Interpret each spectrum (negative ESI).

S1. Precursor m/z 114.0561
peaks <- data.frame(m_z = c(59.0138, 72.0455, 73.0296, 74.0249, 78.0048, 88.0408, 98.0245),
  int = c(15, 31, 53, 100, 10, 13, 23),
  assignment = c("C2H3O2-", "C3H6NO-", "C3H5O2-", "C2H4NO2-", NA, "C3H6NO2-", "C4H4NO2-"))
Likely formula C5H9NO2 ([M-H]-, ion C5H8NO2-). Eluted at 454 s. Collision energy 40.
Chance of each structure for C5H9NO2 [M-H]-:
N-Methyldiacetamide, CC(=O)N(C)C(C)=O, p=6%
2-(prop-1-en-2-ylamino)acetic acid, C=C(C)NCC(=O)O, p=6%
N-hydroxy-N-prop-1-en-2-ylacetamide, C=C(C)N(O)C(C)=O, p=3%
N-(2-oxopropyl)acetamide, CC(=O)CNC(C)=O, p=3%
something else, p=82%

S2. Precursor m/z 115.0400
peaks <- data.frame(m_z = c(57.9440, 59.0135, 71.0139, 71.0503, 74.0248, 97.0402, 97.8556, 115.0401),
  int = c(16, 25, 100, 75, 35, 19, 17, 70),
  assignment = c(NA, "C2H3O2-", "C3H3O2-", "C4H7O-", NA, NA, NA, "precursor"))
Likely formula C5H8O3 ([M-H]-, ion C5H7O3-). Eluted at 446 s. Collision energy 40.
Chance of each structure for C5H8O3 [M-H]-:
5-oxopentanoate, O=CCCCC(=O)O, p=17%
something else, p=83%

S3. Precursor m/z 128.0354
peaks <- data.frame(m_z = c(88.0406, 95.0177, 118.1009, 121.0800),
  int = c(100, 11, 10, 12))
Ion formula C5H6NO3-; adduct and structure open. Eluted at 448 s. Collision energy 40.

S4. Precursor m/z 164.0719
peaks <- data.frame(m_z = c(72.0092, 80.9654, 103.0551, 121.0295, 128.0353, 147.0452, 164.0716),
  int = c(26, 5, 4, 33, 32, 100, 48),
  assignment = c("C2H2NO2-", NA, "C8H7-", "C7H5O2-", NA, "C9H7O2-", "precursor"))
C9H11NO2, seen as [M-H]-; assigned to Phenylalanine, NC(Cc1ccccc1)C(=O)O. Likely class: Carboxylic acids and derivatives. Eluted at 450 s. Collision energy 40.
Chance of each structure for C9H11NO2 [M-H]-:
Phenylalanine, NC(Cc1ccccc1)C(=O)O, p=92%
something else, p=8%

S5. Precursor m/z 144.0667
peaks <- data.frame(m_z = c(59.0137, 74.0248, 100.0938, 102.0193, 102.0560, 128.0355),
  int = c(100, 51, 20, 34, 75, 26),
  assignment = c("C2H3O2-", "C2H4NO2-", NA, "C3H4NO3-", "C4H8NO2-", "C5H6NO3-"))
Likely formula C6H11NO3 ([M-H]-, ion C6H10NO3-). Eluted at 448 s. Collision energy 40.

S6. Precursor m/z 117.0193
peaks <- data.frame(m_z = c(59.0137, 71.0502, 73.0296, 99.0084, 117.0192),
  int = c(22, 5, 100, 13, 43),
  assignment = c("C2H3O2-", NA, "C3H5O2-", "C4H3O3-", "precursor"))
Ion formula C4H5O4-; adduct and structure open. Eluted at 456 s. Collision energy 40.

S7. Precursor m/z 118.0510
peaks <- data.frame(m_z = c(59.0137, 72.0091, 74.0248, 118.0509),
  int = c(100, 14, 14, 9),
  assignment = c("C2H3O2-", "C2H2NO2-", "C2H4NO2-", "precursor"))
Likely formula C4H9NO3 ([M-H]-, ion C4H8NO3-). Likely class: Carboxylic acids and derivatives. Eluted at 458 s. Collision energy 40.
Chance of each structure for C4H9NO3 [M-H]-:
threonine, CC(O)C(N)C(=O)O, p=44%
N-hydroxy-N-(2-hydroxyethyl)acetamide, CC(=O)N(O)CCO, p=9%
.gamma.-Amino-.beta.-hydroxybutyric acid, NCC(O)CC(=O)O, p=8%
N-ethoxy-N-hydroxyacetamide, CCON(O)C(C)=O, p=8%
N-hydroxy-N-(1-hydroxyethyl)acetamide, CC(=O)N(O)C(C)O, p=5%
something else, p=26%

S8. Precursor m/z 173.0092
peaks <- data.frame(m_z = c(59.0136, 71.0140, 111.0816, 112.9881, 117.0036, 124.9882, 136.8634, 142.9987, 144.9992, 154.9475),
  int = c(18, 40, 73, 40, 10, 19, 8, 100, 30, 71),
  assignment = c("C2H3O2-", "C3H3O2-", NA, "C4HO4-", NA, NA, NA, "C5H3O5-", NA, NA))
Ion formula C6H5O6-; adduct and structure open. Eluted at 448 s. Collision energy 40.

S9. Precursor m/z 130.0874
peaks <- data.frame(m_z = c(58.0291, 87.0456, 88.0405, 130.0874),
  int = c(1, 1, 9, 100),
  assignment = c("C2H4NO-", "C4H7O2-", "C3H6NO2-", "precursor"))
Ion formula C6H12NO2-; adduct and structure open. Likely class: Carboxylic acids and derivatives. May be an in-source fragment. Eluted at 452 s. Collision energy 40.

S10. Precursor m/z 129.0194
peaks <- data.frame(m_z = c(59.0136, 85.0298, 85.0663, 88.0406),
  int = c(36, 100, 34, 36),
  assignment = c("C2H3O2-", "C4H5O2-", NA, NA))
Likely formula C5H6O4 ([M-H]-, ion C5H5O4-). Eluted at 448 s. Collision energy 40.

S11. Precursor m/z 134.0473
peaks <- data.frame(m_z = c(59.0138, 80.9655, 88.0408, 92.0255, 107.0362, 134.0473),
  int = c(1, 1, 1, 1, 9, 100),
  assignment = c(NA, NA, NA, "C4H2N3-", "C4H3N4-", "precursor"))
Ion formula C5H4N5-; adduct and structure open. Eluted at 454 s. Collision energy 40.

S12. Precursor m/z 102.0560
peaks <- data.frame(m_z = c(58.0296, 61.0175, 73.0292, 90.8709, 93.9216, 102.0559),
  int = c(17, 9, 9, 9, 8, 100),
  assignment = c("C2H4NO-", NA, "C3H5O2-", NA, NA, "precursor"))
Likely formula C4H9NO2 ([M-H]-, ion C4H8NO2-). Eluted at 446 s. Collision energy 40.
Chance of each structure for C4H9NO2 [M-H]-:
N-(2-Hydroxyethyl)acetamide, CC(=O)NCCO, p=17%
something else, p=83%

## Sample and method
Species: Homo sapiens
Acquired on: Thermo Q Exactive Plus Orbitrap
Study design: Metabolomics of myeloid cells isolated from glioblastoma patients, comparing tumor-infiltrating cells with peripheral blood cells. The study examines the creatine pathway in tumor-associated myeloid cells.
Run details: clinical group: glioblastoma; material: tumor-infiltrating myeloid cells; treatment: Tumor; chromatography: HILIC; Water''s Xbridge amide (100 x 3mm, 3.5 um)
Project: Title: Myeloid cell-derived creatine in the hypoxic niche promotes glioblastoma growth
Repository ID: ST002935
